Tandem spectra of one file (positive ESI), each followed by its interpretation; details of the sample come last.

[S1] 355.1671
196.1115 = 100 <C14H14N+ (loss of C6H9NO4)>
120.0437 = 45 <C7H6NO+>
200.0345 = 42 <C11H6NO3+ (loss of C9H17NO)>
208.1125 = 40 <C15H14N+ (loss of C5H9NO4)>
144.0444 = 34 <C9H6NO+>
198.1279 = 33 <C14H16N+ (loss of C6H7NO4)>
154.0647 = 33 <C11H8N+>
167.0728 = 29 <C12H9N+•>
168.0803 = 26 <C12H10N+ (loss of C8H13NO4)>
85.0283 = 25 <C4H5O2+>
92.0486 = 25 <C6H6N+>
172.0391 = 19 <C10H6NO2+ (loss of C10H17NO2)>
171.0913 = 18 <C11H11N2+ (loss of C9H12O4)>
116.0487 = 16 <C8H6N+>
181.0888 = 16 <C13H11N+•>
156.0807 = 16 <C11H10N+ (loss of C9H13NO4)>
180.0800 = 10 <C13H10N+ (loss of C7H13NO4)>
158.0965 = 10 <C11H12N+ (loss of C9H11NO4)>
Annotation: C20H23N2O4+; most likely C20H22N2O4 as [M+H]+. No structure assigned. tR 5.3 min.

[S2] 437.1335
295.1052 = 100
437.1322 = 87 <C21H22N2NaO7+ (precursor)>
405.1058 = 60 <C20H18N2NaO6+ (loss of CH4O)>
337.1149 = 10 <C17H18N2NaO4+ (loss of C4H4O3)>
198.0521 = 8 <C10H9NNaO2+>
293.1263 = 7
208.0708 = 4
197.0445 = 4
394.1690 = 4
277.0972 = 3
404.9969 = 3
361.1159 = 3
165.0171 = 3
265.1322 = 2
387.0988 = 2
80.0483 = 2
199.0698 = 2
325.1156 = 2
Annotation: C21H22N2NaO7+; most likely C21H22N2O7 as [M+Na]+. No structure assigned. tR 5.4 min.

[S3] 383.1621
182.0810 = 100 <C9H12NO3+>
383.1598 = 76 <C21H23N2O5+ (precursor)>
184.0759 = 61 <C12H10NO+ (loss of C9H13NO4)>
365.1498 = 16 <C21H21N2O4+ (loss of H2O)>
226.1223 = 10 <C15H16NO+ (loss of C6H7NO4)>
355.1646 = 5 <C20H23N2O4+ (loss of CO)>
140.0699 = 5 <C7H10NO2+>
347.1387 = 4 <C21H19N2O3+ (loss of 2 H2O)>
337.1533 = 4 <C20H21N2O3+ (loss of CH2O2)>
323.1382 = 3
185.0818 = 3
98.0593 = 2
215.1310 = 2
125.0231 = 2
143.0713 = 1
182.1521 = 1
216.1382 = 1
180.0614 = 1
Annotation: Ion C21H23N2O5+; neutral C21H22N2O5, RDBE 12; structure open. tR 5.4 min.

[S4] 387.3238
88.0388 = 100 <C3H6NO2+>
387.3226 = 79 <C21H43N2O4+ (precursor)>
87.0548 = 55 <C3H7N2O+>
60.0441 = 39 <C2H6NO+>
269.2475 = 37 <C17H33O2+ (loss of C4H10N2O2)>
334.2733 = 28 <C21H36NO2+ (loss of 2 H2O + NH3)>
70.0287 = 25 <C3H4NO+>
310.2742 = 22 <C19H36NO2+ (loss of C2H7NO2)>
370.2947 = 12 <C21H40NO4+ (loss of NH3)>
292.2643 = 11 <C19H34NO+ (loss of C2H9NO3)>
335.2584 = 10
369.3116 = 9 <C21H41N2O3+ (loss of H2O)>
44.0491 = 6 <C2H6N+>
308.2955 = 5 <C20H38NO+ (loss of CH5NO3)>
351.3022 = 4
137.1327 = 4 <C10H17+>
283.2622 = 4 <C18H35O2+ (loss of C3H8N2O2)>
352.2847 = 4 <C21H38NO3+ (loss of H2O + NH3)>
Annotation: C21H43N2O4+; most likely C21H42N2O4 as [M+H]+. No structure assigned. tR 5.5 min.

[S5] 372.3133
88.0389 = 100 <C3H6NO2+>
70.0285 = 88 <C3H4NO+>
43.0170 = 42 <C2H3O+>
60.0440 = 16 <C2H6NO+>
46.0280 = 11 <CH4NO+>
55.0535 = 9 <C4H7+>
81.0696 = 9 <C6H9+>
67.0535 = 8 <C5H7+>
69.0691 = 6 <C5H9+>
95.0852 = 6 <C7H11+>
83.0852 = 4
93.0693 = 3
43.0530 = 3
57.0692 = 3
56.0492 = 3
79.0536 = 3
44.0489 = 2
41.0381 = 2
Annotation: The ion is C21H42NO4+. tR 5.5 min.

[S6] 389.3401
88.0384 = 100 <C3H6NO2+>
389.3374 = 74 <C21H45N2O4+ (precursor)>
60.0441 = 56 <C2H6NO+>
371.3271 = 36 <C21H43N2O3+ (loss of H2O)>
87.0548 = 34 <C3H7N2O+>
294.2783 = 28 <C19H36NO+ (loss of C2H9NO3)>
70.0284 = 22 <C3H4NO+>
336.2899 = 19 <C21H38NO2+ (loss of 2 H2O + NH3)>
312.2902 = 15 <C19H38NO2+ (loss of C2H7NO2)>
354.3012 = 15 <C21H40NO3+ (loss of H2O + NH3)>
318.2796 = 12 <C21H36NO+ (loss of H9NO3)>
95.0841 = 5
139.0394 = 5 <C7H7O3+>
43.0170 = 4 <C2H3O+>
276.2682 = 4 <C19H34N+ (loss of C2H11NO4)>
97.1002 = 4
335.3051 = 3
277.2538 = 3
Annotation: The ion is C21H45N2O4+. tR 5.5 min.

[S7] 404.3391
102.0547 = 100 <C4H8NO2+>
404.3365 = 75 <C22H46NO5+ (precursor)>
386.3263 = 44 <C22H44NO4+ (loss of H2O)>
88.0389 = 23 <C3H6NO2+>
294.2787 = 19 <C19H36NO+ (loss of C3H10O4)>
318.2794 = 19 <C21H36NO+ (loss of CH10O4)>
350.3059 = 19 <C22H40NO2+ (loss of 3 H2O)>
60.0440 = 18 <C2H6NO+>
368.3156 = 12 <C22H42NO3+ (loss of 2 H2O)>
336.2901 = 11 <C21H38NO2+ (loss of CH8O3)>
70.0284 = 8 <C3H4NO+>
116.0702 = 5 <C5H10NO2+>
354.3015 = 4
276.2673 = 3
125.0597 = 2
312.2901 = 2
55.0536 = 2
132.0659 = 2
Annotation: The ion is C22H46NO5+. Class: Fatty Acyls. tR 5.6 min.

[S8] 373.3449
55.0535 = 100 <C4H7+>
95.0850 = 78 <C7H11+>
81.0699 = 77 <C6H9+>
69.0693 = 66 <C5H9+>
67.0536 = 63 <C5H7+>
88.0389 = 55 <C3H6NO2+>
57.0694 = 50 <C4H9+>
93.0695 = 44 <C7H9+>
70.0286 = 41 <C3H4NO+>
83.0850 = 37 <C6H11+>
60.0441 = 31 <C2H6NO+>
43.0170 = 30 <C2H3O+>
79.0537 = 28 <C6H7+>
56.0491 = 23 <C3H6N+>
109.1000 = 21 <C8H13+>
70.0649 = 21 <C4H8N+>
44.0490 = 20 <C2H6N+>
71.0854 = 19 <C5H11+>
Annotation: C21H45N2O3+; most likely C21H44N2O3 as [M+H]+. No structure assigned. Class: Fatty Acyls. tR 5.6 min.

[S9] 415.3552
115.0861 = 100 <C5H11N2O+>
415.3530 = 58 <C23H47N2O4+ (precursor)>
380.3161 = 17 <C23H42NO3+ (loss of H2O + NH3)>
87.0550 = 11 <C3H7N2O+>
397.3419 = 8 <C23H45N2O3+ (loss of H2O)>
362.3040 = 7 <C23H40NO2+ (loss of 2 H2O + NH3)>
371.3265 = 7 <C21H43N2O3+ (loss of C2H4O)>
98.0591 = 6 <C5H8NO+>
318.2790 = 6 <C21H36NO+ (loss of C2H11NO3)>
294.2795 = 5 <C19H36NO+ (loss of C4H11NO3)>
338.3041 = 4
44.0491 = 4
336.2901 = 3
88.0749 = 3
320.2945 = 3
353.3147 = 2
86.0593 = 2
69.0696 = 2
Annotation: C23H47N2O4+; most likely C23H46N2O4 as [M+H]+. No structure assigned. Class: Fatty Acyls. tR 5.7 min.

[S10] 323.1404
291.1131 = 100 <C18H15N2O2+ (loss of CH4O)>
306.1362 = 70 <C19H18N2O2+•>
323.1388 = 17 <C19H19N2O3+ (precursor)>
263.1169 = 15 <C17H15N2O+ (loss of C2H4O2)>
277.1337 = 13 <C18H17N2O+ (loss of CH2O2)>
245.0920 = 12 <C13H13N2O3+ (loss of C6H6)>
173.0717 = 11
145.0537 = 7
111.0541 = 6 <C5H7N2O+>
232.0844 = 6
116.0472 = 5
172.0380 = 5 <C10H6NO2+ (loss of C9H13NO)>
118.0646 = 4 <C8H8N+>
183.0548 = 4 <C11H7N2O+ (loss of C8H12O2)>
278.1406 = 4
119.0715 = 4
248.1055 = 4 <C17H14NO+ (loss of C2H5NO2)>
290.1057 = 4
Annotation: C19H19N2O3+; most likely C19H18N2O3 as [M+H]+. No structure assigned. tR 5.7 min.
Ranked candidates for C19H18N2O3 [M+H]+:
- Emeheterone, COc1c(Cc2ccccc2)nc(O)c(Cc2ccccc2)[n+]1[O-] (35%)
- 3,6-dibenzyl-1-hydroxy-5-methoxypyrazin-2-one, COc1nc(Cc2ccccc2)c(=O)n(O)c1Cc1ccccc1 (19%)
- none of these (46%)

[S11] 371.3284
371.3269 = 100 <C21H43N2O3+ (precursor)>
353.3164 = 16 <C21H41N2O2+ (loss of H2O)>
336.2890 = 11 <C21H38NO2+ (loss of H2O + NH3)>
353.1474 = 11
294.2774 = 7 <C19H36NO+ (loss of C2H7NO2)>
214.1221 = 6
354.2985 = 4 <C21H40NO3+ (loss of NH3)>
335.3060 = 4 <C21H39N2O+ (loss of 2 H2O)>
312.2899 = 4 <C19H38NO2+ (loss of C2H5NO)>
198.0757 = 3
318.2810 = 3
301.2554 = 3
210.1271 = 3
319.2622 = 3
207.1173 = 2
109.1024 = 2
226.1217 = 2
88.0380 = 2
Annotation: The ion is C21H43N2O3+. tR 5.8 min.

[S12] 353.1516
146.0596 = 100 <C9H8NO+>
148.0752 = 20 <C9H10NO+>
212.1061 = 12 <C14H14NO+ (loss of C6H7NO3)>
140.0701 = 12 <C7H10NO2+>
170.0602 = 12 <C11H8NO+ (loss of C9H13NO3)>
162.0904 = 11 <C10H12NO+ (loss of C10H9NO3)>
182.0805 = 11 <C9H12NO3+ (loss of C11H9NO)>
190.0861 = 9 <C11H12NO2+ (loss of C9H9NO2)>
98.0593 = 9 <C5H8NO+>
293.1283 = 9 <C18H17N2O2+ (loss of C2H4O2)>
192.0653 = 8 <C10H10NO3+ (loss of C10H11NO)>
182.0592 = 8 <C12H8NO+ (loss of C8H13NO3)>
43.0169 = 7 <C2H3O+>
144.0803 = 7 <C10H10N+>
120.0803 = 6 <C8H10N+>
196.0748 = 6 <C13H10NO+ (loss of C7H11NO3)>
125.0224 = 6 <C6H5O3+>
154.0648 = 5 <C11H8N+ (loss of C9H13NO4)>
Annotation: C20H21N2O4+; most likely C20H20N2O4 as [M+H]+. No structure assigned. tR 6.0 min.

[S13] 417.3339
417.3314 = 100 <C22H45N2O5+ (precursor)>
88.0386 = 98 <C3H6NO2+>
87.0548 = 51 <C3H7N2O+>
60.0439 = 51 <C2H6NO+>
371.3265 = 49 <C21H43N2O3+ (loss of CH2O2)>
354.2994 = 30 <C21H40NO3+ (loss of CH5NO2)>
294.2784 = 29 <C19H36NO+ (loss of C3H9NO4)>
336.2901 = 27 <C21H38NO2+ (loss of CH7NO3)>
70.0284 = 21 <C3H4NO+>
318.2792 = 17 <C21H36NO+ (loss of CH9NO4)>
95.0847 = 14 <C7H11+>
312.2895 = 11 <C19H38NO2+ (loss of C3H7NO3)>
376.1348 = 8
276.2675 = 7 <C19H34N+ (loss of C3H11NO5)>
335.3057 = 6 <C21H39N2O+ (loss of CH6O4)>
399.3227 = 5 <C22H43N2O4+ (loss of H2O)>
97.1001 = 5 <C7H13+>
69.0692 = 5 <C5H9+>
Annotation: C22H45N2O5+; most likely C22H44N2O5 as [M+H]+. No structure assigned. tR 6.0 min.

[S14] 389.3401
88.0385 = 100 <C3H6NO2+>
389.3368 = 96 <C21H45N2O4+ (precursor)>
60.0438 = 82 <C2H6NO+>
87.0548 = 56 <C3H7N2O+>
371.3263 = 44 <C21H43N2O3+ (loss of H2O)>
294.2780 = 28 <C19H36NO+ (loss of C2H9NO3)>
354.2983 = 22 <C21H40NO3+ (loss of H2O + NH3)>
139.0384 = 18 <C7H7O3+>
336.2905 = 16 <C21H38NO2+ (loss of 2 H2O + NH3)>
312.2906 = 12 <C19H38NO2+ (loss of C2H7NO2)>
70.0286 = 10 <C3H4NO+>
276.2696 = 8
253.2536 = 8
301.1423 = 8
335.3048 = 7 <C21H39N2O+ (loss of 3 H2O)>
266.2861 = 7
151.1479 = 7 <C11H19+>
109.0995 = 7
Annotation: The ion is C21H45N2O4+. tR 6.0 min.

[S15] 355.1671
271.1439 = 100 <C16H19N2O2+ (loss of C4H4O2)>
214.1226 = 31 <C14H16NO+ (loss of C6H7NO3)>
355.1656 = 27 <C20H23N2O4+ (precursor)>
202.1226 = 22 <C13H16NO+ (loss of C7H7NO3)>
299.1029 = 16 <C16H15N2O4+ (loss of C4H8)>
146.0590 = 12 <C9H8NO+>
337.1538 = 11 <C20H21N2O3+ (loss of H2O)>
142.0482 = 10
160.0749 = 9 <C10H10NO+ (loss of C10H13NO3)>
154.0497 = 7 <C7H8NO3+>
281.0886 = 3
196.1113 = 2
240.0666 = 2
154.0630 = 2
278.1179 = 2
120.0451 = 2
325.1091 = 2
313.1526 = 1
Annotation: C20H23N2O4+; most likely C20H22N2O4 as [M+H]+. No structure assigned. tR 6.1 min.
Ranked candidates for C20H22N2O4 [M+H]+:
- Asperorydine H, CNc1cccc2c1C(=O)C1C3C(O)=C(C(C)=O)C(=O)N3C(C)(C)C1C2 (27%)
- none of these (73%)

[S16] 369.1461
341.1500 = 100 <C19H21N2O4+ (loss of CO)>
323.1383 = 35 <C19H19N2O3+ (loss of CH2O2)>
202.1229 = 33 <C13H16NO+ (loss of C7H5NO4)>
351.1332 = 23 <C20H19N2O4+ (loss of H2O)>
201.1149 = 23 <C13H15NO+•>
240.1022 = 16 <C15H14NO2+ (loss of C5H7NO3)>
369.1440 = 9 <C20H21N2O5+ (precursor)>
295.1444 = 7 <C18H19N2O2+ (loss of C2H2O3)>
182.0809 = 7 <C9H12NO3+ (loss of C11H9NO2)>
196.1114 = 5 <C14H14N+ (loss of C6H7NO5)>
281.1295 = 5
134.0596 = 4 <C8H8NO+>
309.1252 = 4
285.1241 = 4
306.1139 = 3
99.0558 = 3
299.1374 = 3
70.0282 = 2
Annotation: C20H21N2O5+; most likely C20H20N2O5 as [M+H]+. No structure assigned. tR 6.1 min.

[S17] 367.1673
160.0758 = 100 <C10H10NO+>
148.0753 = 28 <C9H10NO+>
184.0759 = 27 <C12H10NO+ (loss of C9H13NO3)>
307.1444 = 20 <C19H19N2O2+ (loss of C2H4O2)>
190.0862 = 19 <C11H12NO2+ (loss of C10H11NO2)>
226.1220 = 19 <C15H16NO+ (loss of C6H7NO3)>
140.0702 = 17 <C7H10NO2+>
182.0810 = 13 <C9H12NO3+ (loss of C12H11NO)>
279.1482 = 12 <C18H19N2O+ (loss of C3H4O3)>
162.0909 = 11 <C10H12NO+>
186.0927 = 11
266.1180 = 11 <C17H16NO2+ (loss of C4H7NO2)>
210.0917 = 9 <C14H12NO+ (loss of C7H11NO3)>
212.1072 = 9 <C14H14NO+ (loss of C7H9NO3)>
158.0969 = 8 <C11H12N+>
237.1028 = 7 <C15H13N2O+ (loss of C6H10O3)>
265.1333 = 7 <C17H17N2O+ (loss of C4H6O3)>
196.0759 = 6 <C13H10NO+ (loss of C8H13NO3)>
Annotation: C21H23N2O4+; most likely C21H22N2O4 as [M+H]+. No structure assigned. tR 6.3 min.
Ranked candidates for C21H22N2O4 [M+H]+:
- Speradine a, CC(=O)C1=C(O)C2C3C4C(=O)N(C)c5cccc(c54)CC3C(C)(C)N2C1=O (42%)
- none of these (58%)

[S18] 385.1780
367.1658 = 100 <C21H23N2O4+ (loss of H2O)>
349.1553 = 32 <C21H21N2O3+ (loss of 2 H2O)>
325.1540 = 22 <C19H21N2O3+ (loss of C2H4O2)>
182.0809 = 20 <C9H12NO3+>
266.1181 = 19 <C17H16NO2+ (loss of C4H9NO3)>
307.1442 = 17 <C19H19N2O2+ (loss of C2H6O3)>
353.1495 = 14 <C20H21N2O4+ (loss of CH4O)>
226.1220 = 13 <C15H16NO+ (loss of C6H9NO4)>
350.1381 = 11 <C21H20NO4+ (loss of H2O + NH3)>
160.0754 = 11 <C10H10NO+>
184.1112 = 6 <C13H14N+>
142.0479 = 6
228.1389 = 5 <C15H18NO+ (loss of C6H7NO4)>
214.1232 = 5 <C14H16NO+ (loss of C7H9NO4)>
184.0761 = 5 <C12H10NO+>
139.0384 = 4 <C7H7O3+>
321.1597 = 3
308.1294 = 3
Annotation: C21H25N2O5+; most likely C21H24N2O5 as [M+H]+. No structure assigned. tR 6.4 min.
Ranked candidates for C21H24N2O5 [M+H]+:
- CC(=O)C1=C(O)C2C3C(Cc4cccc5c4C3(O)C(O)N5C)C(C)(C)N2C1=O (in silico) (18%)
- none of these (82%)

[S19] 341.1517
160.0757 = 100 <C10H10NO+ (loss of C9H11NO3)>
134.0596 = 53 <C8H8NO+>
106.0640 = 44 <C7H8N+>
201.1142 = 38 <C13H15NO+•>
159.0675 = 38 <C10H9NO+•>
170.0970 = 34
186.0917 = 29 <C12H12NO+ (loss of C7H9NO3)>
202.1223 = 26 <C13H16NO+ (loss of C6H5NO3)>
132.0802 = 23 <C9H10N+>
169.0886 = 19 <C12H11N+•>
153.0703 = 18 <C12H9+ (loss of C7H12N2O4)>
184.1125 = 13 <C13H14N+ (loss of C6H7NO4)>
157.0995 = 12
223.0761 = 12
240.1025 = 10 <C15H14NO2+ (loss of C4H7NO2)>
222.0911 = 9 <C15H12NO+ (loss of C4H9NO3)>
144.0799 = 9 <C10H10N+ (loss of C9H11NO4)>
167.0856 = 9 <C13H11+ (loss of C6H10N2O4)>
Annotation: C19H21N2O4+; most likely C19H20N2O4 as [M+H]+. No structure assigned. tR 6.5 min.

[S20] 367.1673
160.0758 = 100 <C10H10NO+>
226.1220 = 31 <C15H16NO+ (loss of C6H7NO3)>
148.0754 = 15 <C9H10NO+>
184.0761 = 14 <C12H10NO+ (loss of C9H13NO3)>
190.0859 = 11 <C11H12NO2+ (loss of C10H11NO2)>
182.0809 = 10 <C9H12NO3+ (loss of C12H11NO)>
192.0659 = 9 <C10H10NO3+ (loss of C11H13NO)>
98.0592 = 7 <C5H8NO+>
140.0703 = 7 <C7H10NO2+>
125.0232 = 6 <C6H5O3+>
83.0484 = 6 <C5H7O+>
307.1436 = 5 <C19H19N2O2+ (loss of C2H4O2)>
238.1230 = 5 <C16H16NO+ (loss of C5H7NO3)>
70.0643 = 5 <C4H8N+>
266.1181 = 5 <C17H16NO2+ (loss of C4H7NO2)>
279.1502 = 4
237.1026 = 4
332.1270 = 4
Annotation: C21H23N2O4+; most likely C21H22N2O4 as [M+H]+. No structure assigned. tR 6.7 min.
Ranked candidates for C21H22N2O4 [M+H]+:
- Speradine a, CC(=O)C1=C(O)C2C3C4C(=O)N(C)c5cccc(c54)CC3C(C)(C)N2C1=O (42%)
- none of these (58%)

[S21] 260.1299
126.0184 = 100 <C5H4NO3+ (loss of C10H14)>
80.0125 = 90 <C4H2NO+ (loss of C11H16O2)>
91.0536 = 62 <C7H7+ (loss of C8H11NO3)>
98.0231 = 40 <C4H4NO2+ (loss of C11H14O)>
77.0384 = 39 <C6H5+ (loss of C9H13NO3)>
79.0538 = 30 <C6H7+ (loss of C9H11NO3)>
99.0070 = 27 <C4H3O3+ (loss of C11H15N)>
105.0692 = 24 <C8H9+ (loss of C7H9NO3)>
93.0695 = 23 <C7H9+ (loss of C8H9NO3)>
107.0843 = 19 <C8H11+ (loss of C7H7NO3)>
141.0694 = 18 <C11H9+ (loss of C4H9NO3)>
154.0775 = 16 <C12H10+•>
68.9969 = 12 <C3HO2+ (loss of C12H17NO)>
70.0285 = 12 <C3H4NO+ (loss of C12H14O2)>
142.0772 = 12 <C11H10+•>
103.0536 = 11 <C8H7+ (loss of C7H11NO3)>
128.0611 = 11 <C10H8+•>
115.0533 = 10 <C9H7+ (loss of C6H11NO3)>
Annotation: C15H18NO3+; most likely C15H17NO3 as [M+H]+. No structure assigned. tR 6.8 min.
Ranked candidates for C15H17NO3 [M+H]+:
- ravenic acid, CC=CC=CC=C(C)C=CC(O)=C1C(=O)CN=C1O (45%)
- 1-[(4-oxo-1-adamantyl)methyl]pyrrole-2,5-dione, O=C1C2CC3CC1CC(CN1C(=O)C=CC1=O)(C3)C2 (5%)
- none of these (50%)

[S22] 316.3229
43.0534 = 100 <C3H7+>
57.0692 = 92 <C4H9+>
70.0646 = 84 <C4H8N+>
88.0752 = 46 <C4H10NO+>
44.0490 = 27 <C2H6N+>
41.0382 = 19 <C3H5+>
42.0333 = 16 <C2H4N+>
71.0852 = 15 <C5H11+>
106.0855 = 12 <C4H12NO2+>
102.0910 = 9 <C5H12NO+>
45.0326 = 8 <C2H5O+>
58.0651 = 5 <C3H8N+>
85.1016 = 3
62.0590 = 2
55.0540 = 2
316.3211 = 2 <C19H42NO2+ (precursor)>
69.0689 = 2
60.0442 = 2
Annotation: C19H42NO2+; most likely C19H41NO2 as [M+H]+. No structure assigned. Class: Organonitrogen compounds. tR 6.8 min.
Ranked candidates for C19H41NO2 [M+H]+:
- 2-[2-hydroxyethyl(pentadecyl)amino]ethanol, CCCCCCCCCCCCCCCN(CCO)CCO (44%)
- 2-[2-hydroxyethyl(13-methyltetradecyl)amino]ethanol, CC(C)CCCCCCCCCCCCN(CCO)CCO (4%)
- none of these (52%)

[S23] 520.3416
184.0731 = 100 <C5H15NO4P+>
86.0962 = 31 <C5H12N+>
124.9998 = 16 <C2H6O4P+>
60.0802 = 9 <C3H10N+>
104.1068 = 3
166.0619 = 2
Annotation: Fragments are those of a lysophosphatidylcholine. Mass fits LPC 18:2, C26H50NO7P, as [M+H]+. tR 6.9 min.

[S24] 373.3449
60.0439 = 100 <C2H6NO+>
296.2948 = 67 <C19H38NO+ (loss of C2H7NO2)>
373.3420 = 43 <C21H45N2O3+ (precursor)>
87.0547 = 28 <C3H7N2O+>
338.3067 = 26
70.0285 = 17 <C3H4NO+>
337.3226 = 16
88.0386 = 14 <C3H6NO2+>
278.2838 = 12 <C19H36N+ (loss of C2H9NO3)>
268.3000 = 9 <C18H38N+ (loss of C3H7NO3)>
356.3149 = 6 <C21H42NO3+ (loss of NH3)>
314.3058 = 6 <C19H40NO2+ (loss of C2H5NO)>
95.0840 = 6
85.0283 = 6 <C4H5O2+>
44.0494 = 5 <C2H6N+>
321.2799 = 5
83.0484 = 5 <C5H7O+>
81.0691 = 4 <C6H9+>
Annotation: C21H45N2O3+; most likely C21H44N2O3 as [M+H]+. No structure assigned. tR 7.0 min.

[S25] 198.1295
168.0803 = 100 <C12H10N+ (loss of C2H6)>
154.0647 = 87 <C11H8N+ (loss of C3H8)>
167.0728 = 77
141.0696 = 24 <C11H9+ (loss of C3H7N)>
182.0962 = 20 <C13H12N+ (loss of CH4)>
127.0538 = 18 <C10H7+ (loss of C4H9N)>
115.0537 = 13 <C9H7+ (loss of C5H9N)>
129.0696 = 7 <C10H9+ (loss of C4H7N)>
128.0612 = 7
77.0382 = 7 <C6H5+ (loss of C8H11N)>
130.0650 = 7 <C9H8N+ (loss of C5H8)>
181.0876 = 6
140.0612 = 5
183.1033 = 5
143.0719 = 5
41.0378 = 4 <C3H5+ (loss of C11H11N)>
128.0481 = 4
156.0799 = 4 <C11H10N+ (loss of C3H6)>
Annotation: The ion is C14H16N+. tR 7.1 min.

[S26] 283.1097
283.1083 = 100 <C16H15N2O3+ (precursor)>
199.0864 = 20 <C12H11N2O+ (loss of C4H4O2)>
265.0963 = 11 <C16H13N2O2+ (loss of H2O)>
241.0962 = 7 <C14H13N2O2+ (loss of C2H2O)>
256.0975 = 7 <C15H14NO3+ (loss of HCN)>
171.0914 = 5 <C11H11N2+ (loss of C5H4O3)>
255.1115 = 5 <C15H15N2O2+ (loss of CO)>
130.0650 = 4 <C9H8N+ (loss of C7H7NO3)>
266.0811 = 4 <C16H12NO3+ (loss of NH3)>
223.0860 = 2 <C14H11N2O+ (loss of C2H4O2)>
182.0597 = 2 <C12H8NO+ (loss of C4H7NO2)>
238.0865 = 2 <C15H12NO2+ (loss of CH3NO)>
214.0834 = 2
142.0645 = 2 <C10H8N+ (loss of C6H7NO3)>
154.0645 = 2 <C11H8N+ (loss of C5H7NO3)>
240.1025 = 2 <C15H14NO2+ (loss of HNCO)>
158.0585 = 2
237.1007 = 1 <C15H13N2O+ (loss of CH2O2)>
Annotation: The ion is C16H15N2O3+. tR 7.1 min.

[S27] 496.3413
184.0727 = 100 <C5H15NO4P+>
104.1063 = 84 <C5H14NO+>
496.3390 = 78 <C24H51NO7P+ (precursor)>
478.3274 = 20 <C24H49NO6P+ (loss of H2O)>
86.0959 = 14 <C5H12N+>
258.1085 = 3
313.2750 = 3
208.0590 = 3
166.0626 = 2
185.0761 = 2
146.0587 = 2
73.0862 = 2
172.0761 = 2
124.9997 = 1
381.1773 = 1
199.0384 = 1
351.1553 = 1
366.2215 = 1
Annotation: Fragments are those of a lysophosphatidylcholine. Mass fits LPC 16:0, C24H50NO7P, as [M+H]+. The spectrum gives chain length, not branching or attachment site. tR 7.2 min.

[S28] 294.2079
57.0693 = 100 <C4H9+>
161.0957 = 68 <C11H13O+ (loss of C6H15NO2)>
43.0533 = 28 <C3H7+>
137.0591 = 24 <C8H9O2+ (loss of C9H19NO)>
41.0382 = 21 <C3H5+>
105.0690 = 18 <C8H9+ (loss of C9H19NO3)>
133.0639 = 18 <C9H9O+ (loss of C8H19NO2)>
124.0488 = 12
133.1018 = 11 <C10H13+ (loss of C7H15NO3)>
179.1065 = 10 <C11H15O2+ (loss of C6H13NO)>
151.1105 = 10 <C10H15O+ (loss of C7H13NO2)>
135.1163 = 10 <C10H15+ (loss of C7H13NO3)>
55.0172 = 10 <C3H3O+>
117.0705 = 10 <C9H9+ (loss of C8H19NO3)>
91.0528 = 10
131.0847 = 10 <C10H11+ (loss of C7H17NO3)>
119.0862 = 7 <C9H11+ (loss of C8H17NO3)>
203.0730 = 7
Annotation: The ion is C17H28NO3+. tR 7.7 min.

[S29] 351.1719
196.1121 = 100 <C14H14N+ (loss of C7H9NO3)>
181.0880 = 32 <C13H11N+•>
98.0591 = 29 <C5H8NO+>
139.0391 = 23 <C7H7O3+>
70.0646 = 21 <C4H8N+>
167.0732 = 19 <C12H9N+•>
57.0326 = 17 <C3H5O+>
154.0652 = 17 <C11H8N+ (loss of C10H15NO3)>
140.0697 = 16 <C7H10NO2+>
178.0858 = 12 <C10H12NO2+ (loss of C11H11NO)>
81.0328 = 10 <C5H5O+>
180.0813 = 9
72.0795 = 8
83.0483 = 7 <C5H7O+>
197.1138 = 6
150.0923 = 6
135.0674 = 5
130.0661 = 5
Annotation: C21H23N2O3+; most likely C21H22N2O3 as [M+H]+. No structure assigned. tR 7.8 min.

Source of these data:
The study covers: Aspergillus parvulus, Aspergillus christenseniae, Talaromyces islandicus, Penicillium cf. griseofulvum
Instrument: 6545 Q-TOF LC/MS
Title: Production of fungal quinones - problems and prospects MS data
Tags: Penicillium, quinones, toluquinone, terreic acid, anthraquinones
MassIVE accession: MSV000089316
